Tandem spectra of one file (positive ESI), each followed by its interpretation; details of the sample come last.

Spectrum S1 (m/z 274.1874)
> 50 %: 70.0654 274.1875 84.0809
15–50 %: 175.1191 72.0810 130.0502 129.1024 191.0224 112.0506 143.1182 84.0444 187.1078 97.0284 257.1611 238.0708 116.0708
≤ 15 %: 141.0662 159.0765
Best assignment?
Ion formula probably C11H24N5O3+. Likely class: Carboxylic acids and derivatives. (p = 0.82). Elutes at 0.3 min.
Assigned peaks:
  m/z 70.0654 C4H8N+
  m/z 72.0810 C4H10N+
  m/z 84.0444 C4H6NO+
  m/z 84.0809 C5H10N+
  m/z 97.0284 C5H5O2+
  m/z 112.0506 C4H6N3O+
  m/z 116.0708 C5H10NO2+
  m/z 129.1024 C6H13N2O+
  m/z 130.0502 C5H8NO3+
  m/z 141.0662 C6H9N2O2+
  m/z 143.1182 C7H15N2O+
  m/z 159.0765 C6H11N2O3+
  m/z 175.1191 C6H15N4O2+ loss of C5H9NO
  m/z 187.1078 C8H15N2O3+ loss of C3H9N3
  m/z 257.1611 C11H21N4O3+ loss of NH3
  m/z 274.1875 C11H24N5O3+ (precursor)
Possible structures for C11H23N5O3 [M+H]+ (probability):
  Valylarginine, CC(C)C(N)C(=O)NC(CCCNC(=N)N)C(=O)O (0.20)
  Arg-Val, CC(C)C(NC(=O)C(N)CCCNC(=N)N)C(=O)O (0.11)
  not listed (0.69)

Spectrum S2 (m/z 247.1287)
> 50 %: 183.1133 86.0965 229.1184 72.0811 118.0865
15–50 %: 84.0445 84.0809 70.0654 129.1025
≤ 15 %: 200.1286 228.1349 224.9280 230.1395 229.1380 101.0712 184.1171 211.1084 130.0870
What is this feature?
C10H19N2O5+; most likely C10H18N2O5 as [M+H]+. No structure assigned. Likely class: Carboxylic acids and derivatives. (p = 0.97). Elutes at 0.4 min.
Assigned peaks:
  m/z 70.0654 C4H8N+
  m/z 72.0811 C4H10N+
  m/z 84.0445 C4H6NO+
  m/z 84.0809 C5H10N+
  m/z 86.0965 C5H12N+
  m/z 101.0712 C4H9N2O+
  m/z 118.0865 C5H12NO2+
  m/z 129.1025 C6H13N2O+
  m/z 130.0870 C6H12NO2+
  m/z 183.1133 C9H15N2O2+ loss of CH2O2 + H2O
  m/z 211.1084 C10H15N2O3+ loss of 2 H2O
  m/z 229.1184 C10H17N2O4+ loss of H2O
Possible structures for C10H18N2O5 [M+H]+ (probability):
  H-glu-val-oh, CC(C)C(NC(=O)C(N)CCC(=O)O)C(=O)O (0.49)
  gamma-glutamylvaline, CC(C)C(NC(=O)CCC(N)C(=O)O)C(=O)O (0.09)
  not listed (0.42)

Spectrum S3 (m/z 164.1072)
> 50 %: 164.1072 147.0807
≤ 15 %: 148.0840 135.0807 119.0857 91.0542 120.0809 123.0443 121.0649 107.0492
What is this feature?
Composition C10H14NO+; not identified further. Likely class: Tetrahydroisoquinolines. (p = 1.00). Elutes at 0.4 min.
Assigned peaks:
  m/z 91.0542 C7H7+ loss of C3H7NO
  m/z 119.0857 C9H11+ loss of CH3NO
  m/z 135.0807 C9H11O+ loss of CH3N
  m/z 147.0807 C10H11O+ loss of NH3
  m/z 164.1072 C10H14NO+ (precursor)

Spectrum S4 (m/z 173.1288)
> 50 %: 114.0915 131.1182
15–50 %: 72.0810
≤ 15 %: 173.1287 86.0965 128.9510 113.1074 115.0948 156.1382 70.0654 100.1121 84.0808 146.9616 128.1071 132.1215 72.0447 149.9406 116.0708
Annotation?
Putatively N-(4-acetamidobutyl)acetamide (C8H16N2O2, [M+H]+): CC(=O)NCCCCNC(C)=O. Elutes at 0.5 min.
Assigned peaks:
  m/z 70.0654 C4H8N+
  m/z 72.0447 C3H6NO+
  m/z 72.0810 C4H10N+
  m/z 84.0808 C5H10N+ loss of C3H7NO2
  m/z 86.0965 C5H12N+ loss of C3H5NO2
  m/z 113.1074 C6H13N2+ loss of C2H4O2
  m/z 114.0915 C6H12NO+ (*CCCCNC(C)=O)
  m/z 116.0708 C5H10NO2+ loss of C3H7N
  m/z 128.1071 C7H14NO+ loss of CH3NO
  m/z 131.1182 C6H15N2O+ loss of C2H2O
  m/z 173.1287 C8H17N2O2+ (precursor)

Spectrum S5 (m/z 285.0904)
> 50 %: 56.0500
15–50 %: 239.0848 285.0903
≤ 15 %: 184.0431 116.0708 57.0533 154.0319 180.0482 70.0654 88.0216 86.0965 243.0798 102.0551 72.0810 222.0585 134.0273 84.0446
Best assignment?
C12H17N2O4S+; most likely C12H16N2O4S as [M+H]+. No structure assigned. Likely class: Carboxylic acids and derivatives. (p = 0.99). Elutes at 0.6 min.
Assigned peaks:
  m/z 56.0500 C3H6N+
  m/z 116.0708 C5H10NO2+
  m/z 184.0431 C8H10NO2S+
  m/z 239.0848 C11H15N2O2S+ loss of CH2O2
  m/z 285.0903 C12H17N2O4S+ (precursor)
Possible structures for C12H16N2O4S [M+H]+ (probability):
  CC(=O)Nc1ccc(O)c(SCCC(N)C(=O)O)c1 (in silico) (0.22)
  not listed (0.78)

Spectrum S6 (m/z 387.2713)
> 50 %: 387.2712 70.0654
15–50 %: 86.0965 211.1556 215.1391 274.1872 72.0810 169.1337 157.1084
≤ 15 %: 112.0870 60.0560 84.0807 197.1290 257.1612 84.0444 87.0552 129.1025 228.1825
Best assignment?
C17H35N6O4+; most likely C17H34N6O4 as [M+H]+. No structure assigned. Likely class: Polypeptides. (p = 0.94). Elutes at 0.7 min.
Assigned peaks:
  m/z 70.0654 C4H8N+
  m/z 72.0810 C4H10N+
  m/z 84.0444 C4H6NO+
  m/z 84.0807 C5H10N+
  m/z 86.0965 C5H12N+
  m/z 87.0552 C3H7N2O+
  m/z 112.0870 C5H10N3+
  m/z 129.1025 C6H13N2O+
  m/z 157.1084 C6H13N4O+
  m/z 169.1337 C9H17N2O+
  m/z 197.1290 C10H17N2O2+
  m/z 211.1556 C10H19N4O+
  m/z 215.1391 C10H19N2O3+
  m/z 228.1825 C10H22N5O+
  m/z 257.1612 C11H21N4O3+
  m/z 274.1872 C11H24N5O3+
  m/z 387.2712 C17H35N6O4+ (precursor)

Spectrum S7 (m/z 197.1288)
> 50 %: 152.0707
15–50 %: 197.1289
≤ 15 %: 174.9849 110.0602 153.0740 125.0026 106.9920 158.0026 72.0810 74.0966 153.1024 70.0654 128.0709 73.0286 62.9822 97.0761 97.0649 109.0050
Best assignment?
Composition C10H17N2O2+; not identified further. Possibly formed in the source. (p = 0.92). Elutes at 0.7 min.
Assigned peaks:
  m/z 70.0654 C4H8N+
  m/z 72.0810 C4H10N+
  m/z 73.0286 C3H5O2+
  m/z 74.0966 C4H12N+
  m/z 97.0649 C6H9O+
  m/z 97.0761 C5H9N2+
  m/z 110.0602 C6H8NO+ loss of C4H9NO
  m/z 128.0709 C6H10NO2+ loss of C4H7N
  m/z 152.0707 C8H10NO2+ loss of C2H7N
  m/z 153.1024 C8H13N2O+ loss of C2H4O
  m/z 197.1289 C10H17N2O2+ (precursor)

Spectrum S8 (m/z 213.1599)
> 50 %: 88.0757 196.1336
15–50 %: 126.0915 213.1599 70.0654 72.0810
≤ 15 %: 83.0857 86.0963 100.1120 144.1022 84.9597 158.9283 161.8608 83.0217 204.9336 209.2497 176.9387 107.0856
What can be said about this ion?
Composition C11H21N2O2+; not identified further. (p = 0.99). Elutes at 0.9 min.
Assigned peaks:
  m/z 70.0654 C4H8N+
  m/z 72.0810 C4H10N+
  m/z 83.0857 C6H11+
  m/z 86.0963 C5H12N+
  m/z 88.0757 C4H10NO+
  m/z 100.1120 C6H14N+
  m/z 107.0856 C8H11+
  m/z 126.0915 C7H12NO+ loss of C4H9NO
  m/z 144.1022 C7H14NO2+ loss of C4H7N
  m/z 196.1336 C11H18NO2+ loss of NH3
  m/z 213.1599 C11H21N2O2+ (precursor)

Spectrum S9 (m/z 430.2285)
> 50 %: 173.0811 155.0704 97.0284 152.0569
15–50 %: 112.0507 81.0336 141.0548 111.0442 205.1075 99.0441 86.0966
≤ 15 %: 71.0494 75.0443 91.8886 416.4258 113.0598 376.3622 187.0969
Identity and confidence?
C17H36NO11+; most likely C17H32O11 as [M+NH4]+. No structure assigned. Likely class: Organooxygen compounds. (p = 0.93). Elutes at 1.0 min.
Assigned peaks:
  m/z 71.0494 C4H7O+
  m/z 75.0443 C3H7O2+
  m/z 81.0336 C5H5O+
  m/z 97.0284 C5H5O2+
  m/z 99.0441 C5H7O2+
  m/z 111.0442 C6H7O2+
  m/z 113.0598 C6H9O2+
  m/z 141.0548 C7H9O3+
  m/z 155.0704 C8H11O3+
  m/z 173.0811 C8H13O4+
  m/z 187.0969 C9H15O4+
  m/z 205.1075 C9H17O5+

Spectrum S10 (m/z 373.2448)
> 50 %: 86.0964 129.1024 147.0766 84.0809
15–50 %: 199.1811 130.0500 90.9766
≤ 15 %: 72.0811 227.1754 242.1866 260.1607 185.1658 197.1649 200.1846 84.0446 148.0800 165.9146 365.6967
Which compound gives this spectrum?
C17H33N4O5+; most likely C17H32N4O5 as [M+H]+. No structure assigned. (p = 0.98). Elutes at 1.2 min.
Assigned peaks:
  m/z 72.0811 C4H10N+
  m/z 84.0446 C4H6NO+
  m/z 84.0809 C5H10N+
  m/z 86.0964 C5H12N+
  m/z 129.1024 C6H13N2O+
  m/z 130.0500 C5H8NO3+
  m/z 147.0766 C5H11N2O3+
  m/z 185.1658 C10H21N2O+
  m/z 197.1649 C11H21N2O+
  m/z 199.1811 C11H23N2O+
  m/z 227.1754 C12H23N2O2+
  m/z 242.1866 C12H24N3O2+
  m/z 260.1607 C11H22N3O4+

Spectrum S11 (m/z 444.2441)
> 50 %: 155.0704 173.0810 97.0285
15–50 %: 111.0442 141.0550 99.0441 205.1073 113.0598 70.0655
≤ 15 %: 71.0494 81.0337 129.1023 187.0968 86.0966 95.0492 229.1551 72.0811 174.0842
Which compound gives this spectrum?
C18H38NO11+; most likely C18H34O11 as [M+NH4]+. No structure assigned. Likely class: Organooxygen compounds. (p = 0.95). Elutes at 1.9 min.
Assigned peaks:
  m/z 71.0494 C4H7O+
  m/z 81.0337 C5H5O+
  m/z 95.0492 C6H7O+
  m/z 97.0285 C5H5O2+
  m/z 99.0441 C5H7O2+
  m/z 111.0442 C6H7O2+
  m/z 113.0598 C6H9O2+
  m/z 141.0550 C7H9O3+
  m/z 155.0704 C8H11O3+
  m/z 173.0810 C8H13O4+
  m/z 187.0968 C9H15O4+
  m/z 205.1073 C9H17O5+
Possible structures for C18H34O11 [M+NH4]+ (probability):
  COCC1OC(OC2C(COC)OC(O)C(OC)C2OC)C(OC)C(OC)C1O (0.27)
  COCC1OC(OC2C(CO)OC(O)C(OC)C2OC)C(OC)C(OC)C1OC (0.06)
  not listed (0.67)

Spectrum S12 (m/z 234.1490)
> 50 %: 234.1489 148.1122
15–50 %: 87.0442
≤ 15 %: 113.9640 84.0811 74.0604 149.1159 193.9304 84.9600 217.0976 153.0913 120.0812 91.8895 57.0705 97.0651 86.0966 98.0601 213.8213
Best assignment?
Composition C14H20NO2+; not identified further. (p = 0.98). Elutes at 2.1 min.
Assigned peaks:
  m/z 57.0705 C4H9+
  m/z 74.0604 C3H8NO+
  m/z 84.0811 C5H10N+
  m/z 86.0966 C5H12N+
  m/z 87.0442 C4H7O2+
  m/z 97.0651 C6H9O+
  m/z 98.0601 C5H8NO+
  m/z 120.0812 C8H10N+
  m/z 148.1122 C10H14N+ loss of C4H6O2
  m/z 153.0913 C9H13O2+ loss of C5H7N
  m/z 234.1489 C14H20NO2+ (precursor)
